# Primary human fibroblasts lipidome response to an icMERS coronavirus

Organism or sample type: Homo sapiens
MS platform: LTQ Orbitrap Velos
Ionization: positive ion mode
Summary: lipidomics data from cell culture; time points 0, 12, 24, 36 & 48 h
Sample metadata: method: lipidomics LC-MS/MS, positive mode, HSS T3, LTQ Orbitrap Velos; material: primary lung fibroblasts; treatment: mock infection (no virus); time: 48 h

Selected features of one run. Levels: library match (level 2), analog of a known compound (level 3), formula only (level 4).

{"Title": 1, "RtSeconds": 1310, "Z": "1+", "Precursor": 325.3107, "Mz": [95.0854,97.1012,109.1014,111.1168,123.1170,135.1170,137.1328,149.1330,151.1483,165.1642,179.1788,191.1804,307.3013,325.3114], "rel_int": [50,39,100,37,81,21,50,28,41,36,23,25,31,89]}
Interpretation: Likely formula C21H40O2 ([M+H]+, ion C21H41O2+). Confidence 0.89.
Peaks: 95.0854 C7H11+; 97.1012 C7H13+; 109.1014 C8H13+; 111.1168 C8H15+; 123.1170 C9H15+; 135.1170 C10H15+ (C11H26O2 lost); 137.1328 C10H17+ (C11H24O2 lost); 149.1330 C11H17+ (C10H24O2 lost); 151.1483 C11H19+ (C10H22O2 lost); 165.1642 C12H21+ (C9H20O2 lost); 179.1788 C13H23+ (C8H18O2 lost); 307.3013 C21H39O+ (H2O lost); 325.3114 C21H41O2+ (precursor)

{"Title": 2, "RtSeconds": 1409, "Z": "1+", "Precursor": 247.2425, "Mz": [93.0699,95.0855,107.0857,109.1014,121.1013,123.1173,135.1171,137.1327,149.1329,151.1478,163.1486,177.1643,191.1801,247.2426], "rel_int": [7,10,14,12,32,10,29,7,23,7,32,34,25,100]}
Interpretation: Ion formula C18H31+; adduct and structure open. Confidence 1.00.
Peaks: 93.0699 C7H9+ (C11H22 lost); 95.0855 C7H11+ (C11H20 lost); 107.0857 C8H11+ (C10H20 lost); 109.1014 C8H13+ (C10H18 lost); 121.1013 C9H13+ (C9H18 lost); 123.1173 C9H15+ (C9H16 lost); 135.1171 C10H15+ (C8H16 lost); 137.1327 C10H17+ (C8H14 lost); 149.1329 C11H17+ (C7H14 lost); 151.1478 C11H19+ (C7H12 lost); 163.1486 C12H19+ (C6H12 lost); 177.1643 C13H21+ (C5H10 lost); 191.1801 C14H23+ (C4H8 lost); 247.2426 C18H31+ (precursor)

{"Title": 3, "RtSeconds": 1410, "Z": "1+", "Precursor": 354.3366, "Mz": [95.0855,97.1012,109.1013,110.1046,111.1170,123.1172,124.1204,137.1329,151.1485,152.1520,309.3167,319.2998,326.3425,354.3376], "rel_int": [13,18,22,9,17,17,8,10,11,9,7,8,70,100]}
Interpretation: Ion formula C22H44NO2+; adduct and structure open. Confidence 0.99.
Peaks: 95.0855 C7H11+; 97.1012 C7H13+; 109.1013 C8H13+; 111.1170 C8H15+; 123.1172 C9H15+; 137.1329 C10H17+; 151.1485 C11H19+; 309.3167 C21H41O+ (CH3NO lost); 319.2998 C22H39O+ (H2O + NH3 lost); 326.3425 C21H44NO+ (CO lost); 354.3376 C22H44NO2+ (precursor)

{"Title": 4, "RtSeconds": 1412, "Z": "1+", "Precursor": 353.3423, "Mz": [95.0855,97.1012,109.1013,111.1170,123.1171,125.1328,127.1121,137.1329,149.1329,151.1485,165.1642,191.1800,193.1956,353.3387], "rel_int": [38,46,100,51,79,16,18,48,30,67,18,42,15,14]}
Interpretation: Likely formula C23H44O2 ([M+H]+, ion C23H45O2+). Confidence 0.93.
Peaks: 95.0855 C7H11+; 97.1012 C7H13+; 109.1013 C8H13+; 111.1170 C8H15+; 123.1171 C9H15+; 125.1328 C9H17+; 127.1121 C8H15O+; 137.1329 C10H17+; 149.1329 C11H17+; 151.1485 C11H19+; 165.1642 C12H21+ (C11H24O2 lost); 191.1800 C14H23+ (C9H22O2 lost); 193.1956 C14H25+ (C9H20O2 lost); 353.3387 C23H45O2+ (precursor)

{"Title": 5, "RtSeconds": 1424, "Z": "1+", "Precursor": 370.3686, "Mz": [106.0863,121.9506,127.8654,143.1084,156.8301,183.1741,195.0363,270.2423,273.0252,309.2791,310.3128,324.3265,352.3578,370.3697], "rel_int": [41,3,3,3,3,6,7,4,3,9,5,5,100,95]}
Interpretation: Ion formula C23H48NO2+; adduct and structure open. Confidence 1.00.
Peaks: 106.0863 C4H12NO2+; 183.1741 C12H23O+ (C11H25NO lost); 270.2423 C16H32NO2+ (C7H16 lost); 324.3265 C21H42NO+ (C2H6O lost); 352.3578 C23H46NO+ (H2O lost); 370.3697 C23H48NO2+ (precursor)

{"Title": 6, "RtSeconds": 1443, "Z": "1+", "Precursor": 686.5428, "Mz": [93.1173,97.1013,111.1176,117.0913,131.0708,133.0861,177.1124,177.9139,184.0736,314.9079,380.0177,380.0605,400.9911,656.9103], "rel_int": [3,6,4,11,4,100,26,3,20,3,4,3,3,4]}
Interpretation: Likely formula C35H72O11 ([M+NH4]+, ion C35H76NO11+). Likely class: Organooxygen compounds. Confidence 0.94.
Peaks: 97.1013 C7H13+; 117.0913 C6H13O2+; 133.0861 C6H13O3+; 177.1124 C8H17O4+; 184.0736 C9H12O4+•
Chance of each structure for C35H72O11 [M+NH4]+: CCCCCCCCCCCCCCCOCCOCCOCCOCCOCCOCCOCCOCCOCCOCCO, p=0.52; not listed, p=0.48

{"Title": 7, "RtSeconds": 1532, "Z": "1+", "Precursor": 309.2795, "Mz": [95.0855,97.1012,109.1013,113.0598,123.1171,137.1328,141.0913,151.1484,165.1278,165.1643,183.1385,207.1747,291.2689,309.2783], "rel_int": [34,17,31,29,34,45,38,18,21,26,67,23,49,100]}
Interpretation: Ion formula C20H37O2+; adduct and structure open. Confidence 1.00.
Peaks: 95.0855 C7H11+; 97.1012 C7H13+; 109.1013 C8H13+; 113.0598 C6H9O2+ (C14H28 lost); 123.1171 C9H15+ (C11H22O2 lost); 137.1328 C10H17+ (C10H20O2 lost); 141.0913 C8H13O2+ (C12H24 lost); 151.1484 C11H19+ (C9H18O2 lost); 165.1278 C11H17O+ (C9H20O lost); 165.1643 C12H21+ (C8H16O2 lost); 183.1385 C11H19O2+ (C9H18 lost); 207.1747 C14H23O+ (C6H14O lost); 291.2689 C20H35O+ (H2O lost); 309.2783 C20H37O2+ (precursor)

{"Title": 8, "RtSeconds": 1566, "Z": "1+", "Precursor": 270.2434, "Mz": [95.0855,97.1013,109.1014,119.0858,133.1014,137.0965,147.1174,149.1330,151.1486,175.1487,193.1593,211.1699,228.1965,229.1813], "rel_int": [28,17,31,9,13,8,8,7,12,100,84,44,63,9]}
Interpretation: Ion formula C16H32NO2+; adduct and structure open. Confidence 0.99.
Peaks: 95.0855 C7H11+ (C9H21NO2 lost); 97.1013 C7H13+ (C9H19NO2 lost); 109.1014 C8H13+ (C8H19NO2 lost); 119.0858 C9H11+ (C7H21NO2 lost); 133.1014 C10H13+ (C6H19NO2 lost); 137.0965 C9H13O+ (C7H19NO lost); 147.1174 C11H15+ (C5H17NO2 lost); 151.1486 C11H19+ (C5H13NO2 lost); 175.1487 C13H19+ (C3H13NO2 lost); 193.1593 C13H21O+ (C3H11NO lost); 211.1699 C13H23O2+ (C3H9N lost); 228.1965 C13H26NO2+ (C3H6 lost)

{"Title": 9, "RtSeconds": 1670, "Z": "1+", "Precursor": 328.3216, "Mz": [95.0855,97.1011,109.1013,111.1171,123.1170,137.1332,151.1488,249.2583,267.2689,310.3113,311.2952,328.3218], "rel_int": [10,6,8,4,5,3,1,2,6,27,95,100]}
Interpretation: Ion formula C20H42NO2+; adduct and structure open. Likely class: Organonitrogen compounds. Confidence 1.00.
Peaks: 95.0855 C7H11+; 97.1011 C7H13+; 109.1013 C8H13+; 111.1171 C8H15+; 123.1170 C9H15+; 267.2689 C18H35O+ (C2H7NO lost); 310.3113 C20H40NO+ (H2O lost); 311.2952 C20H39O2+ (NH3 lost); 328.3218 C20H42NO2+ (precursor)

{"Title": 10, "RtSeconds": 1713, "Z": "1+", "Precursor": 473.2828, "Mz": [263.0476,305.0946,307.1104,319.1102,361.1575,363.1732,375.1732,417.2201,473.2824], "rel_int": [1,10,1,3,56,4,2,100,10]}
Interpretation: Likely formula C28H41O4P ([M+H]+, ion C28H42O4P+). Likely class: Organic phosphoric acids and derivatives. Confidence 0.92.
Peaks: 305.0946 C16H18O4P+ (C12H24 lost); 361.1575 C20H26O4P+ (C8H16 lost); 417.2201 C24H34O4P+ (C4H8 lost); 473.2824 C28H42O4P+ (precursor)
Chance of each structure for C28H41O4P [M+H]+: CC(C)(C)c1cc2c(c(C(C)(C)C)c1)OP(=O)(O)Oc1c-2cc(C(C)(C)C)cc1C(C)(C)C, p=0.44; CCCc1cc2c(c(C(C)(C)C)c1)OP(=O)(O)Oc1c(cc(CCC)cc1C(C)(C)C)CC2, p=0.03; not listed, p=0.53

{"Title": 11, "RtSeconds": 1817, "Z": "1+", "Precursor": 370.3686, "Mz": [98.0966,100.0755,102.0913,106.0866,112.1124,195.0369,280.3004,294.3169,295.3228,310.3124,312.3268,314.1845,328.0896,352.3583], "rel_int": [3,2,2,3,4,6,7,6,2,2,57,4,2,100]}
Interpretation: Likely formula C23H47NO2 ([M+H]+, ion C23H48NO2+). Confidence 0.76.
Peaks: 280.3004 C19H38N+ (C4H10O2 lost); 294.3169 C20H40N+ (C3H8O2 lost); 312.3268 C20H42NO+ (C3H6O lost); 352.3583 C23H46NO+ (H2O lost)

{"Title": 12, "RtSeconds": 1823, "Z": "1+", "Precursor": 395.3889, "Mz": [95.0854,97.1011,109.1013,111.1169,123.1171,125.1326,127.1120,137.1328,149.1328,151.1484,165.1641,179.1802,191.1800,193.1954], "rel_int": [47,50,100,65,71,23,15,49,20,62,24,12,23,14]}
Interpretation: Likely formula C26H50O2 ([M+H]+, ion C26H51O2+). Confidence 0.80.
Peaks: 95.0854 C7H11+; 97.1011 C7H13+; 109.1013 C8H13+; 111.1169 C8H15+; 123.1171 C9H15+; 125.1326 C9H17+; 127.1120 C8H15O+; 137.1328 C10H17+; 149.1328 C11H17+; 151.1484 C11H19+; 165.1641 C12H21+; 179.1802 C13H23+; 191.1800 C14H23+; 193.1954 C14H25+

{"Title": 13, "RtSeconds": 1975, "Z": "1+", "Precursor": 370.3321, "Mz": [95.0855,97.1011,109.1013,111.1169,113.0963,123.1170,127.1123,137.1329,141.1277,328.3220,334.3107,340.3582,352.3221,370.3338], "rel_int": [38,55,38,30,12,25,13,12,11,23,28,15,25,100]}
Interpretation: Likely formula C22H43NO3 ([M+H]+, ion C22H44NO3+). Confidence 0.95.
Peaks: 95.0855 C7H11+; 97.1011 C7H13+; 109.1013 C8H13+; 111.1169 C8H15+; 113.0963 C7H13O+; 123.1170 C9H15+; 127.1123 C8H15O+; 137.1329 C10H17+; 141.1277 C9H17O+; 328.3220 C20H42NO2+ (C2H2O lost); 334.3107 C22H40NO+ (2 H2O lost); 352.3221 C22H42NO2+ (H2O lost); 370.3338 C22H44NO3+ (precursor)

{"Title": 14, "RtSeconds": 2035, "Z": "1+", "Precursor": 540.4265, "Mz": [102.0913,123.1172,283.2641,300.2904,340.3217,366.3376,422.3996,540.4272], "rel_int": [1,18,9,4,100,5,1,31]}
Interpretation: Ion formula C31H58NO6+; adduct and structure open. Likely class: Fatty Acyls. Confidence 0.99.
Peaks: 123.1172 C9H15+; 283.2641 C18H35O2+; 300.2904 C18H38NO2+; 340.3217 C21H42NO2+; 366.3376 C23H44NO2+ (C8H14O4 lost); 540.4272 C31H58NO6+ (precursor)

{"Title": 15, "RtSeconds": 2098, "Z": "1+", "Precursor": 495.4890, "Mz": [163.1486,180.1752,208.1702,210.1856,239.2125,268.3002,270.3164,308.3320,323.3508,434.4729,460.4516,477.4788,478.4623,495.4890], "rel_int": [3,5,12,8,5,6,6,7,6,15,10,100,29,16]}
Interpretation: Likely formula C31H62N2O2 ([M+H]+, ion C31H63N2O2+). Confidence 0.91.
Peaks: 180.1752 C12H22N+; 208.1702 C13H22NO+; 210.1856 C13H24NO+; 239.2125 C14H27N2O+; 268.3002 C18H38N+; 270.3164 C18H40N+; 308.3320 C21H42N+ (C10H21NO2 lost); 434.4729 C30H60N+ (CH3NO2 lost); 460.4516 C31H58NO+ (H2O + NH3 lost); 477.4788 C31H61N2O+ (H2O lost); 478.4623 C31H60NO2+ (NH3 lost); 495.4890 C31H63N2O2+ (precursor)

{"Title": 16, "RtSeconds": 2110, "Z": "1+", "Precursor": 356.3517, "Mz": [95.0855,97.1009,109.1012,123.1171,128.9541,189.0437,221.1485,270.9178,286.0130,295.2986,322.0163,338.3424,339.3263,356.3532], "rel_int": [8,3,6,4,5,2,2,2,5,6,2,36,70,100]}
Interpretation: C22H45NO2, [M+H]+: Arachidoyl Ethanolamide or an isomer (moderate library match). CCCCCCCCCCCCCCCCCCCC(=O)NCCO The spectrum does not place double bonds or branches. (Organic nitrogen compounds > Organonitrogen compounds).
Peaks: 95.0855 C7H11+; 97.1009 C7H13+; 109.1012 C8H13+; 338.3424 C22H44NO+ (H2O lost); 339.3263 C22H43O2+ (NH3 lost); 356.3532 C22H46NO2+ (precursor)

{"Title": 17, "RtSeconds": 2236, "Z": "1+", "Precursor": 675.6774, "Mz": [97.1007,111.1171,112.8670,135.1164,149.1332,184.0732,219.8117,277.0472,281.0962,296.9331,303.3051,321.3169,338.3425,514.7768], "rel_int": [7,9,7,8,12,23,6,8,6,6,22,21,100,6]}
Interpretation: Ion formula C44H87N2O2+; adduct and structure open. Confidence 0.98.
Peaks: 97.1007 C7H13+; 111.1171 C8H15+; 135.1164 C10H15+; 149.1332 C11H17+; 303.3051 C22H39+; 321.3169 C22H41O+; 338.3425 C22H44NO+

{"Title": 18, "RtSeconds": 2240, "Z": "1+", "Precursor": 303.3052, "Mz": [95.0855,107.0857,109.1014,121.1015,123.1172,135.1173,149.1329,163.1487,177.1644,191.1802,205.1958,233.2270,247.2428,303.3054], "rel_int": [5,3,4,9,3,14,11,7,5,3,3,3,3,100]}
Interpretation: Ion formula C22H39+; adduct and structure open. Confidence 1.00.
Peaks: 95.0855 C7H11+; 107.0857 C8H11+ (C14H28 lost); 109.1014 C8H13+ (C14H26 lost); 121.1015 C9H13+ (C13H26 lost); 123.1172 C9H15+ (C13H24 lost); 135.1173 C10H15+ (C12H24 lost); 149.1329 C11H17+ (C11H22 lost); 163.1487 C12H19+ (C10H20 lost); 177.1644 C13H21+ (C9H18 lost); 191.1802 C14H23+ (C8H16 lost); 205.1958 C15H25+ (C7H14 lost); 233.2270 C17H29+ (C5H10 lost); 247.2428 C18H31+ (C4H8 lost); 303.3054 C22H39+ (precursor)

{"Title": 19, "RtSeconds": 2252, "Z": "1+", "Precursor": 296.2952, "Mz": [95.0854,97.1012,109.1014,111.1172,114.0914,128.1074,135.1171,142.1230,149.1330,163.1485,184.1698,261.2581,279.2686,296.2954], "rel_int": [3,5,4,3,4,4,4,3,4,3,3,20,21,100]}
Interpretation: Ion formula C19H38NO+; adduct and structure open. Confidence 1.00.
Peaks: 95.0854 C7H11+; 97.1012 C7H13+ (C12H25NO lost); 109.1014 C8H13+ (C11H25NO lost); 111.1172 C8H15+ (C11H23NO lost); 114.0914 C6H12NO+ (C13H26 lost); 128.1074 C7H14NO+ (C12H24 lost); 135.1171 C10H15+ (C9H23NO lost); 142.1230 C8H16NO+ (C11H22 lost); 149.1330 C11H17+ (C8H21NO lost); 184.1698 C11H22NO+ (C8H16 lost); 261.2581 C19H33+ (H2O + NH3 lost); 279.2686 C19H35O+ (NH3 lost); 296.2954 C19H38NO+ (precursor)

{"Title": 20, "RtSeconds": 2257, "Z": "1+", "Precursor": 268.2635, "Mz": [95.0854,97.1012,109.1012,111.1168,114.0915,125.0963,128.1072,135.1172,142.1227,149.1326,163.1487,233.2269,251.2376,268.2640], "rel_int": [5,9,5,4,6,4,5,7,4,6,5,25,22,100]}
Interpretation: Ion formula C17H34NO+; adduct and structure open. Likely class: Fatty Acyls. Confidence 0.98.
Peaks: 95.0854 C7H11+ (C10H23NO lost); 97.1012 C7H13+ (C10H21NO lost); 109.1012 C8H13+ (C9H21NO lost); 111.1168 C8H15+ (C9H19NO lost); 114.0915 C6H12NO+ (C11H22 lost); 125.0963 C8H13O+ (C9H21N lost); 128.1072 C7H14NO+ (C10H20 lost); 135.1172 C10H15+ (C7H19NO lost); 142.1227 C8H16NO+ (C9H18 lost); 233.2269 C17H29+ (H2O + NH3 lost); 251.2376 C17H31O+ (NH3 lost); 268.2640 C17H34NO+ (precursor)

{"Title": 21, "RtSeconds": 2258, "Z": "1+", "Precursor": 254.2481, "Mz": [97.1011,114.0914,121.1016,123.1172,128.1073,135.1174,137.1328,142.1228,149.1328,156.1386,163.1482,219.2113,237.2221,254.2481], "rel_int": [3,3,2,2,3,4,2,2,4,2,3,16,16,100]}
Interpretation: Likely formula C16H31NO ([M+H]+, ion C16H32NO+). Likely class: Fatty Acyls. Confidence 0.91.
Peaks: 97.1011 C7H13+ (C9H19NO lost); 114.0914 C6H12NO+ (C10H20 lost); 121.1016 C9H13+ (C7H19NO lost); 123.1172 C9H15+ (C7H17NO lost); 128.1073 C7H14NO+ (C9H18 lost); 135.1174 C10H15+ (C6H17NO lost); 137.1328 C10H17+ (C6H15NO lost); 142.1228 C8H16NO+ (C8H16 lost); 156.1386 C9H18NO+ (C7H14 lost); 219.2113 C16H27+ (H2O + NH3 lost); 237.2221 C16H29O+ (NH3 lost); 254.2481 C16H32NO+ (precursor)

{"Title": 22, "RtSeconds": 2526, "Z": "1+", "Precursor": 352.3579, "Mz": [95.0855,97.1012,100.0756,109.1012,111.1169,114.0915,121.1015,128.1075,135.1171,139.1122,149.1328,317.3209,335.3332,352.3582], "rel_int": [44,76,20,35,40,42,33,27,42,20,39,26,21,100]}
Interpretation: Likely formula C23H45NO ([M+H]+, ion C23H46NO+). Likely class: Fatty Acyls. Confidence 0.94.
Peaks: 95.0855 C7H11+; 97.1012 C7H13+; 100.0756 C5H10NO+; 109.1012 C8H13+; 111.1169 C8H15+; 114.0915 C6H12NO+; 121.1015 C9H13+; 128.1075 C7H14NO+; 135.1171 C10H15+; 139.1122 C9H15O+; 149.1328 C11H17+; 317.3209 C23H41+ (H2O + NH3 lost); 352.3582 C23H46NO+ (precursor)

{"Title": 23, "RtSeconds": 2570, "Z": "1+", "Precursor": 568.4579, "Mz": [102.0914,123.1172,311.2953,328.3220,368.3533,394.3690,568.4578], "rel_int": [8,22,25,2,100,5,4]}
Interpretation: Ion formula C33H62NO6+; adduct and structure open. Likely class: Fatty Acyls. Confidence 0.99.
Peaks: 102.0914 C5H12NO+; 123.1172 C9H15+; 311.2953 C20H39O2+; 368.3533 C23H46NO2+; 394.3690 C25H48NO2+ (C8H14O4 lost); 568.4578 C33H62NO6+ (precursor)

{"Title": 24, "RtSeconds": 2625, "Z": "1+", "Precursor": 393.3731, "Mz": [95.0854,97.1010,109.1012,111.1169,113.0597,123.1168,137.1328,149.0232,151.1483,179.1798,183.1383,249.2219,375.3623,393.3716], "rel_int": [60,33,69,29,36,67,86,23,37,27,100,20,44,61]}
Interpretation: Best ion formula, uncertain: C26H49O2+. Confidence 0.82.
Peaks: 95.0854 C7H11+; 97.1010 C7H13+; 109.1012 C8H13+; 111.1169 C8H15+; 113.0597 C6H9O2+; 123.1168 C9H15+; 137.1328 C10H17+; 151.1483 C11H19+; 179.1798 C13H23+; 183.1383 C11H19O2+; 249.2219 C17H29O+ (C9H20O lost); 375.3623 C26H47O+ (H2O lost); 393.3716 C26H49O2+ (precursor)

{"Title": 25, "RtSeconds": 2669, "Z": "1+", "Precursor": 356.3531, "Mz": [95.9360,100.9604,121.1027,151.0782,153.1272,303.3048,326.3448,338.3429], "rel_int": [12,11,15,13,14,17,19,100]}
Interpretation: Ion formula C22H46NO2+; adduct and structure open. Confidence 0.98.
Peaks: 153.1272 C10H17O+; 303.3048 C22H39+ (2 H2O + NH3 lost); 338.3429 C22H44NO+ (H2O lost)
Chance of each structure for C22H45NO2 [M+H]+: 6-(hexadecylamino)hexanoic acid, CCCCCCCCCCCCCCCCNCCCCCC(=O)O, p=0.12; Arachidoyl Ethanolamide, CCCCCCCCCCCCCCCCCCCC(=O)NCCO, p=0.03; not listed, p=0.85

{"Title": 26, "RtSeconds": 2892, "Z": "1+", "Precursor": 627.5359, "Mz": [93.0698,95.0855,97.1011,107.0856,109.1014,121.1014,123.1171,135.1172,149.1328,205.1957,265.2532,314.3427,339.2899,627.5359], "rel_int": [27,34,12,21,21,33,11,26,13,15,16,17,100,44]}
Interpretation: Likely formula C41H72O5 ([M+H-H2O]+, ion C41H71O4+). Likely class: Glycerolipids. Confidence 0.95.
Peaks: 93.0698 C7H9+; 95.0855 C7H11+; 97.1011 C7H13+; 107.0856 C8H11+; 109.1014 C8H13+; 121.1014 C9H13+; 123.1171 C9H15+; 135.1172 C10H15+; 149.1328 C11H17+; 205.1957 C15H25+; 265.2532 C18H33O+; 339.2899 C21H39O3+; 627.5359 C41H71O4+ (precursor)

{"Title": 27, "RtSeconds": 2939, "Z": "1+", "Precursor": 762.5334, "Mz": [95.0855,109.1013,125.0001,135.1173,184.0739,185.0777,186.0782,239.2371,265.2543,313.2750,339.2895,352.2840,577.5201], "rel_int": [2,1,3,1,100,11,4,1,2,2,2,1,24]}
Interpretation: Likely formula C40H76NO10P ([M+H]+, ion C40H77NO10P+). Likely class: Glycerophospholipids. Confidence 0.99.
Peaks: 184.0739 C5H15NO4P+; 577.5201 C37H69O4+ (C3H8NO6P lost)

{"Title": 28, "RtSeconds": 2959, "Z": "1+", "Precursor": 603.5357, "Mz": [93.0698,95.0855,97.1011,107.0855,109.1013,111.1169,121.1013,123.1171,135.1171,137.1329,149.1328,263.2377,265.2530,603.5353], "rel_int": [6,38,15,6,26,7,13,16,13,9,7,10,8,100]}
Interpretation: Likely formula C39H72O5 ([M+H-H2O]+, ion C39H71O4+). Likely class: Glycerolipids. Confidence 0.92.
Peaks: 93.0698 C7H9+; 95.0855 C7H11+; 97.1011 C7H13+; 107.0855 C8H11+; 109.1013 C8H13+; 111.1169 C8H15+; 121.1013 C9H13+; 123.1171 C9H15+; 135.1171 C10H15+; 137.1329 C10H17+; 149.1328 C11H17+; 263.2377 C18H31O+; 265.2530 C18H33O+; 603.5353 C39H71O4+ (precursor)

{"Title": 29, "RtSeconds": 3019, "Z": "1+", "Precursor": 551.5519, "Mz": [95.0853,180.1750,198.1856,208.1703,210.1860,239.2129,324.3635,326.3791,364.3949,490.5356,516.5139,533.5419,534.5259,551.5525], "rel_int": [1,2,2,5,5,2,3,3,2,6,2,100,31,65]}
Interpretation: Ion formula C35H71N2O2+; adduct and structure open. Confidence 1.00.
Peaks: 208.1703 C13H22NO+; 210.1860 C13H24NO+; 490.5356 C34H68N+ (CH3NO2 lost); 533.5419 C35H69N2O+ (H2O lost); 534.5259 C35H68NO2+ (NH3 lost); 551.5525 C35H71N2O2+ (precursor)

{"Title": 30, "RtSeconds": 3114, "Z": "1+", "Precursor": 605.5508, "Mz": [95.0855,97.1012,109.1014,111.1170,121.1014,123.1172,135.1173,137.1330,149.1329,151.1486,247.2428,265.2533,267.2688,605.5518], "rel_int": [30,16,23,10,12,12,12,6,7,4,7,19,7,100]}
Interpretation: Ion formula C39H73O4+; adduct and structure open. Likely class: Glycerolipids. Confidence 1.00.
Peaks: 95.0855 C7H11+; 97.1012 C7H13+; 109.1014 C8H13+; 111.1170 C8H15+; 121.1014 C9H13+; 123.1172 C9H15+; 135.1173 C10H15+; 137.1330 C10H17+; 149.1329 C11H17+; 151.1486 C11H19+; 247.2428 C18H31+; 265.2533 C18H33O+; 267.2688 C18H35O+; 605.5518 C39H73O4+ (precursor)

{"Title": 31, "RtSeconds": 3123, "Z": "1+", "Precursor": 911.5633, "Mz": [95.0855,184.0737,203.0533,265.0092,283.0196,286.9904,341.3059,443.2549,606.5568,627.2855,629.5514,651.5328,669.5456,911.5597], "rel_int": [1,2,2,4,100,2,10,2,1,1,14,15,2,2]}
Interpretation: [M+Na]+ of PI 38:3, C47H85O13P. Confidence 0.96.
Peaks: 265.0092 C6H11NaO8P+; 283.0196 C6H13NaO9P+; 341.3059 C21H41O3+; 911.5597 C47H85NaO13P+ (precursor)

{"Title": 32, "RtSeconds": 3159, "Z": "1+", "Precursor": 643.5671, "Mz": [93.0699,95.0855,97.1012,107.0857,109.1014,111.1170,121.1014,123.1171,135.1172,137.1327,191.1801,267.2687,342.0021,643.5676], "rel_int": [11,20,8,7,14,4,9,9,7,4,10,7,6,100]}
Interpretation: Best ion formula, uncertain: C42H75O4+.
Peaks: 93.0699 C7H9+; 95.0855 C7H11+; 97.1012 C7H13+; 107.0857 C8H11+; 109.1014 C8H13+; 111.1170 C8H15+; 121.1014 C9H13+; 123.1171 C9H15+; 135.1172 C10H15+; 137.1327 C10H17+; 191.1801 C14H23+; 267.2687 C18H35O+; 643.5676 C42H75O4+ (precursor)

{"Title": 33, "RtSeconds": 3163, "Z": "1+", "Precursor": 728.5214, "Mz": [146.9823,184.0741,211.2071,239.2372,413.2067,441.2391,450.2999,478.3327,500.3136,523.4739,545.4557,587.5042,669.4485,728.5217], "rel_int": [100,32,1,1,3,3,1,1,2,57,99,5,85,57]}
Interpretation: Ion formula C38H76NNaO8P+; adduct and structure open. Likely class: Glycerophospholipids. Confidence 0.96.
Peaks: 146.9823 C2H5NaO4P+; 523.4739 C33H63O4+; 669.4485 C35H67NaO8P+ (C3H9N lost); 728.5217 C38H76NNaO8P+ (precursor)
